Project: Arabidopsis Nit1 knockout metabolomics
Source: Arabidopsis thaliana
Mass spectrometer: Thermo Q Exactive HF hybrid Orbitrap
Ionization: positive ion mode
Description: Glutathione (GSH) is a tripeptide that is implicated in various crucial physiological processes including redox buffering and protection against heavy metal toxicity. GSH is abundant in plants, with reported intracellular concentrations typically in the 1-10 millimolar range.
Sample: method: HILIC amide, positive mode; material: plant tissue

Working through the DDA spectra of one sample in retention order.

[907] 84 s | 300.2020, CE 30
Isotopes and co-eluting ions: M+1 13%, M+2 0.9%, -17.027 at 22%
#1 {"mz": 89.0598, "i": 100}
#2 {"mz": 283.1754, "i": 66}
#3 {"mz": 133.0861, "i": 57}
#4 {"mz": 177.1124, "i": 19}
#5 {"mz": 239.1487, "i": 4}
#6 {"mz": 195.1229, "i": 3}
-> C12H26O7, seen as [M+NH4]+; assigned to Hexaethylene glycol, OCCOCCOCCOCCOCCOCCO. Class: Organooxygen compounds. (p = 0.95).
Fragment ions: m/z 283.1754 C12H27O7+ loss of NH3; m/z 133.0861 C6H13O3+ (piece *CCOCCOCCO); m/z 89.0598 C4H9O2+ (piece *CCOCCO)
Possible structures for C12H26O7 [M+NH4]+ (probability): Hexaethylene glycol, OCCOCCOCCOCCOCCOCCO 95%; none of these 5%

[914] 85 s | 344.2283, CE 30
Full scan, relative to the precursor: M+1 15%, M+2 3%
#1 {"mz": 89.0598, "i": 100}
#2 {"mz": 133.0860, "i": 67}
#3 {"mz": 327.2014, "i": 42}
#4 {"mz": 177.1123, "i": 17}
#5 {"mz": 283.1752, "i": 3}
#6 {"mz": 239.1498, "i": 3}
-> C14H30O8, seen as [M+NH4]+; assigned to heptaethylene glycol, OCCOCCOCCOCCOCCOCCOCCO. Class: Organooxygen compounds. (p = 0.96).
Fragment ions: m/z 327.2014 C14H31O8+ loss of NH3; m/z 177.1123 C8H17O4+ (piece *CCOCCOCCOCCO); m/z 133.0860 C6H13O3+ (piece *CCOCCOCCO); m/z 89.0598 C4H9O2+ (piece *CCOCCO)
Possible structures for C14H30O8 [M+NH4]+ (probability): heptaethylene glycol, OCCOCCOCCOCCOCCOCCOCCO 96%; none of these 4%

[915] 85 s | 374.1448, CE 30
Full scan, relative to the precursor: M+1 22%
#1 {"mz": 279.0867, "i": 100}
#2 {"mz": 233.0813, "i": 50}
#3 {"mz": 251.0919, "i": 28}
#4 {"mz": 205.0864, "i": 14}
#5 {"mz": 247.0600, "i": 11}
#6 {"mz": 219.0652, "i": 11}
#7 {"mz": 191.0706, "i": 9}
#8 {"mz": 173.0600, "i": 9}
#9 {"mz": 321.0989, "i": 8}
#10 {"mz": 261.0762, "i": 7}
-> Likely formula C16H20O9 ([M+NH4]+, ion C16H24NO9+). (p = 0.97).
Fragment ions: m/z 279.0867 C14H15O6+ loss of C2H9NO3; m/z 261.0762 C14H13O5+ loss of C2H11NO4; m/z 251.0919 C13H15O5+ loss of C3H9NO4; m/z 247.0600 C13H11O5+ loss of C3H13NO4; m/z 233.0813 C13H13O4+ loss of C3H11NO5; m/z 205.0864 C12H13O3+ loss of C4H11NO6; m/z 191.0706 C11H11O3+ loss of C5H13NO6; m/z 173.0600 C11H9O2+

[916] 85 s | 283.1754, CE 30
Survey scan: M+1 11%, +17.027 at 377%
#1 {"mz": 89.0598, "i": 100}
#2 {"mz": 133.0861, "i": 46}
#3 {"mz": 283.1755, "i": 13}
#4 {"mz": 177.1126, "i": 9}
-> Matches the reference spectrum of Hexaethylene glycol. Formula C12H26O7, ion [M+H]+, structure OCCOCCOCCOCCOCCOCCO. Possibly an in-source product of 907.
Fragment ions: m/z 283.1755 C12H27O7+ precursor; m/z 177.1126 C8H17O4+ (piece *CCOCCOCCOCCO); m/z 133.0861 C6H13O3+ (piece *CCOCCOCCO); m/z 89.0598 C4H9O2+ (piece *CCOCCO)

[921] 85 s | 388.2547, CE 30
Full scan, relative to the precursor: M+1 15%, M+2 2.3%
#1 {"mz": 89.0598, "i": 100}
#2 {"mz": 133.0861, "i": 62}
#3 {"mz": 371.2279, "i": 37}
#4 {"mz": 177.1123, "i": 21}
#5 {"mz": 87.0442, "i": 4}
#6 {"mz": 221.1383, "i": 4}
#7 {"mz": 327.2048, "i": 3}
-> C16H34O9, seen as [M+NH4]+; assigned to Octaethylene glycol, OCCOCCOCCOCCOCCOCCOCCOCCO. Class: Organooxygen compounds. (p = 0.92).
Fragment ions: m/z 371.2279 C16H35O9+ loss of NH3; m/z 177.1123 C8H17O4+ (piece *CCOCCOCCOCCO); m/z 133.0861 C6H13O3+ (piece *CCOCCOCCO); m/z 89.0598 C4H9O2+ (piece *CCOCCO); m/z 87.0442 C4H7O2+
Possible structures for C16H34O9 [M+NH4]+ (probability): Octaethylene glycol, OCCOCCOCCOCCOCCOCCOCCOCCO 92%; none of these 8%

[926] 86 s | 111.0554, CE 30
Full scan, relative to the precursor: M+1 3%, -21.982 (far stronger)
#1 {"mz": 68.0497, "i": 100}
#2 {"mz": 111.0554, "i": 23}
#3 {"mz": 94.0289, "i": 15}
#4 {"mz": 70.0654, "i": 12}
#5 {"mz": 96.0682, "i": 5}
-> Likely formula C5H6N2O ([M+H]+, ion C5H7N2O+). (p = 0.92).
Fragment ions: m/z 111.0554 C5H7N2O+ precursor; m/z 94.0289 C5H4NO+ loss of NH3; m/z 68.0497 C4H6N+ loss of HNCO
Possible structures for C5H6N2O [M+H]+ (probability): 2,4-diazabicyclo[3.2.0]hept-6-en-3-one, O=C1NC2C=CC2N1 9%; 1H-Pyrrole-2-carboxamide, NC(=O)c1ccc[nH]1 7%; 1,3-dihydro-1,3-diazepin-2-one, O=C1NC=CC=CN1 6%; pyrrole-1-carboxamide, NC(=O)n1cccc1 5%; 4-methylidene-1H-pyrimidin-2-one, C=C1C=CNC(=O)N1 5%; none of these 68%

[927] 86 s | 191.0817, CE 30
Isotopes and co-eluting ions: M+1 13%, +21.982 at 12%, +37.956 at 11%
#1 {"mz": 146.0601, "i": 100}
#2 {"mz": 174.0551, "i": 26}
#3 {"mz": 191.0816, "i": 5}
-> Ion formula C10H11N2O2+; adduct and structure open. Class: Indoles and derivatives. (p = 1.00).
Fragment ions: m/z 191.0816 C10H11N2O2+ precursor; m/z 174.0551 C10H8NO2+ loss of NH3; m/z 146.0601 C9H8NO+ loss of CH3NO

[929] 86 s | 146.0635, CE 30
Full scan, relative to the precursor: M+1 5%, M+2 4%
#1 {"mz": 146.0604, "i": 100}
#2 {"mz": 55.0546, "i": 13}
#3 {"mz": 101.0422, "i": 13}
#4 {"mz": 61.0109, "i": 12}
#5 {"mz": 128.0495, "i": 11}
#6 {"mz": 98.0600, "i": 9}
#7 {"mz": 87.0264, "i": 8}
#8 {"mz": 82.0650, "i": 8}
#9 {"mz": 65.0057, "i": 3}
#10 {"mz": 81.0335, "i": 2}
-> No annotation.

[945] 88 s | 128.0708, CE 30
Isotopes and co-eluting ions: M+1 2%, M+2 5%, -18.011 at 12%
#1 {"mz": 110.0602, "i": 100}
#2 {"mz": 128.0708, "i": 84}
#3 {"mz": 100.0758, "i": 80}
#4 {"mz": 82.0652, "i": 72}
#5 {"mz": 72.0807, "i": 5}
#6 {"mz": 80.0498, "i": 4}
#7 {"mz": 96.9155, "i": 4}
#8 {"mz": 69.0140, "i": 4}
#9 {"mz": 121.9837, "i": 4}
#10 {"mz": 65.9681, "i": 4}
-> Ion formula C6H10NO2+; adduct and structure open. (p = 1.00).
Fragment ions: m/z 128.0708 C6H10NO2+ precursor; m/z 110.0602 C6H8NO+ loss of H2O; m/z 100.0758 C5H10NO+ loss of CO; m/z 82.0652 C5H8N+ loss of CH2O2; m/z 72.0807 C4H10N+ loss of C2O2

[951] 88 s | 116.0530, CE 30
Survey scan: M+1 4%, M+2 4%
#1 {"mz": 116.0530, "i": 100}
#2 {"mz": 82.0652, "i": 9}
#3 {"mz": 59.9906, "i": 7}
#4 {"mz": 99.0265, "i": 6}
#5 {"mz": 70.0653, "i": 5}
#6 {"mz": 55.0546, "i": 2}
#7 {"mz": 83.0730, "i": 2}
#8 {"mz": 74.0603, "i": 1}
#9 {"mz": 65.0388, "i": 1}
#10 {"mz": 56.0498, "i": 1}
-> Ion formula C5H10NS+; adduct and structure open. (p = 1.00).
Fragment ions: m/z 116.0530 C5H10NS+ precursor; m/z 99.0265 C5H7S+ loss of NH3; m/z 82.0652 C5H8N+ loss of H2S; m/z 70.0653 C4H8N+ loss of CH2S; m/z 65.0388 C5H5+ loss of H5NS; m/z 59.9906 CH2NS+ loss of C4H8; m/z 56.0498 C3H6N+ loss of C2H4S; m/z 55.0546 C4H7+ loss of CH3NS

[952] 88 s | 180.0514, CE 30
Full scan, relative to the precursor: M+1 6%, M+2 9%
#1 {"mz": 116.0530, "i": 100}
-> Likely formula C6H13NOS2 ([M+H]+, ion C6H14NOS2+). (p = 0.99).
Fragment ions: m/z 116.0530 C5H10NS+ loss of CH4OS

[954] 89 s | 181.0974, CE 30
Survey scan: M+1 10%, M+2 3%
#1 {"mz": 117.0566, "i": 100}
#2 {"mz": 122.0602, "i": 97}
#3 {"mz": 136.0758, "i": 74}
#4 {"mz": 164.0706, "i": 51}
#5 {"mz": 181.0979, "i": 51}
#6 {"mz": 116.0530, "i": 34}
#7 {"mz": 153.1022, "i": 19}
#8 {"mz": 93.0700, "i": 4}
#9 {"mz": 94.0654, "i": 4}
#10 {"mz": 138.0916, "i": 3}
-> Ion formula C9H13N2O2+; adduct and structure open. (p = 0.99).
Fragment ions: m/z 181.0979 C9H13N2O2+ precursor; m/z 164.0706 C9H10NO2+ loss of NH3; m/z 153.1022 C8H13N2O+ loss of CO; m/z 136.0758 C8H10NO+ loss of CH3NO; m/z 122.0602 C7H8NO+ loss of C2H5NO; m/z 117.0566 C8H7N+•

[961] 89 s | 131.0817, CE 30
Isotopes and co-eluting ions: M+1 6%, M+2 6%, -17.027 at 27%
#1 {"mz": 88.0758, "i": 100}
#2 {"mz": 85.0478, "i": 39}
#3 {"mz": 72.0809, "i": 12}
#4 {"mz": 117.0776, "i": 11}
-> Ion formula C5H11N2O2+; adduct and structure open. (p = 0.98).
Fragment ions: m/z 88.0758 C4H10NO+ loss of HNCO; m/z 72.0809 C4H10N+ loss of CHNO2

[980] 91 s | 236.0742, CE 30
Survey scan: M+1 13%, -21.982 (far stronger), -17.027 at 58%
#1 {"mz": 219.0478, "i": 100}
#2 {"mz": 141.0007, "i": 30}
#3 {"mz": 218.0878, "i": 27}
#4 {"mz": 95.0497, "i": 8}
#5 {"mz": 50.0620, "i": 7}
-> Ion formula C12H14NO2S+; adduct and structure open. (p = 0.92).
Fragment ions: m/z 219.0478 C12H11O2S+ loss of NH3; m/z 141.0007 C6H5O2S+ loss of C6H9N; m/z 95.0497 C6H7O+ loss of C6H7NOS

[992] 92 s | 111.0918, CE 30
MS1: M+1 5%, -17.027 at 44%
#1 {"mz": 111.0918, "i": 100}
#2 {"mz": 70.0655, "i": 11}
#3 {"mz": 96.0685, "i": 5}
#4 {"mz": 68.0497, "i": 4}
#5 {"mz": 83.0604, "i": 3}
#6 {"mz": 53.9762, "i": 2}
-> Ion formula C6H11N2+; adduct and structure open. (p = 1.00).
Fragment ions: m/z 111.0918 C6H11N2+ precursor; m/z 83.0604 C4H7N2+ loss of C2H4; m/z 70.0655 C4H8N+ loss of C2H3N; m/z 68.0497 C4H6N+ loss of C2H5N

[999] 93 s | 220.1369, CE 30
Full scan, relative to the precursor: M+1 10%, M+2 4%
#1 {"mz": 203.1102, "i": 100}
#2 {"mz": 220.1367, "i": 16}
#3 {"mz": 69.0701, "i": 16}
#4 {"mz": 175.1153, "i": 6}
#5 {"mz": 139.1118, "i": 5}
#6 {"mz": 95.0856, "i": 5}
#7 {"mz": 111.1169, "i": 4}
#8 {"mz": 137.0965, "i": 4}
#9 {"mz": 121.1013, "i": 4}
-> Ion formula C10H22NO2S+; adduct and structure open. (p = 0.94).
Fragment ions: m/z 220.1367 C10H22NO2S+ precursor; m/z 203.1102 C10H19O2S+ loss of NH3; m/z 175.1153 C9H19OS+ loss of CH3NO; m/z 139.1118 C9H15O+ loss of CH7NOS; m/z 111.1169 C8H15+ loss of C2H7NO2S; m/z 95.0856 C7H11+ loss of C3H11NO2S; m/z 69.0701 C5H9+ loss of C5H13NO2S

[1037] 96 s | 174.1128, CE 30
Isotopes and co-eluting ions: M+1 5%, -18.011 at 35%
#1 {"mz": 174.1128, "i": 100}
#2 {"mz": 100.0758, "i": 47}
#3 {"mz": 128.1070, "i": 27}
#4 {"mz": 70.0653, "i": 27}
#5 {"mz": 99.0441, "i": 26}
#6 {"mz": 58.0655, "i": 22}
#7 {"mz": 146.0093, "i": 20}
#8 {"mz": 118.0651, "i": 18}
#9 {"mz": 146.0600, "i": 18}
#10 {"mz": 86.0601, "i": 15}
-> Likely formula C8H15NO3 ([M+H]+, ion C8H16NO3+). (p = 0.77).
Fragment ions: m/z 174.1128 C8H16NO3+ precursor; m/z 128.1070 C7H14NO+ loss of CH2O2; m/z 100.0758 C5H10NO+ loss of C3H6O2; m/z 99.0441 C5H7O2+ loss of C3H9NO; m/z 86.0601 C4H8NO+ loss of C4H8O2; m/z 70.0653 C4H8N+ loss of C4H8O3; m/z 58.0655 C3H8N+ loss of C5H8O3

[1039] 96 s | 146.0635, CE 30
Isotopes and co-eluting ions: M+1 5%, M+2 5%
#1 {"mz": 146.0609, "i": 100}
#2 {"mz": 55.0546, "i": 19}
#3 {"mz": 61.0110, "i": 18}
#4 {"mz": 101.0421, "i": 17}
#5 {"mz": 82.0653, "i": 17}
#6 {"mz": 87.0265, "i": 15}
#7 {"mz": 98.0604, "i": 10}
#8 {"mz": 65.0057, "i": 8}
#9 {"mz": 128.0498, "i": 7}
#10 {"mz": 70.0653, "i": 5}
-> No annotation.

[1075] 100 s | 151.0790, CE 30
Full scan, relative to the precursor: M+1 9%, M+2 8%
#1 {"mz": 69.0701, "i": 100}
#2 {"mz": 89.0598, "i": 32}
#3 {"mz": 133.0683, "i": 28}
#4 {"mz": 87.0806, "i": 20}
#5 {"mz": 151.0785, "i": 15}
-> Likely formula C6H14O2S ([M+H]+, ion C6H15O2S+). (p = 0.99).
Fragment ions: m/z 151.0785 C6H15O2S+ precursor; m/z 133.0683 C6H13OS+ loss of H2O; m/z 89.0598 C4H9O2+ loss of C2H6S; m/z 87.0806 C5H11O+ loss of CH4OS; m/z 69.0701 C5H9+ loss of CH6O2S
Possible structures for C6H14O2S [M+H]+ (probability): 5-methylsulfinylpentan-1-ol, CS(=O)CCCCCO 19%; 2-methyl-4-methylsulfinylbutan-2-ol, CS(=O)CCC(C)(C)O 7%; CC(O)CCC[S+](C)[O-] (in silico) 3%; CCCC(O)C[S+](C)[O-] (in silico) 3%; none of these 68%

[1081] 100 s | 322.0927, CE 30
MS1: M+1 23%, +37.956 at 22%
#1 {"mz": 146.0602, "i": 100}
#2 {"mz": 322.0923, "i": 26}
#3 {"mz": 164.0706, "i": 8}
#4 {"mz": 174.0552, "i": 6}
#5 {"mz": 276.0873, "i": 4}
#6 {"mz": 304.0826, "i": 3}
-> Ion formula C15H16NO7+; adduct and structure open. (p = 1.00).
Fragment ions: m/z 322.0923 C15H16NO7+ precursor; m/z 276.0873 C14H14NO5+ loss of CH2O2; m/z 174.0552 C10H8NO2+ loss of C5H8O5; m/z 164.0706 C9H10NO2+ loss of C6H6O5; m/z 146.0602 C9H8NO+ loss of C6H8O6
Possible structures (probability): O=C1OC2C(O)COC2(O)C1(O)Cc1c[nH]c2cccc(O)c12 as [M+H]+ (in silico) 8%; O=C(OC1=C(CO)N=C2C=CC=CC21)C1OC(O)(CO)C(O)C1O as [M+H-H2O]+ 3%; none of these 89%
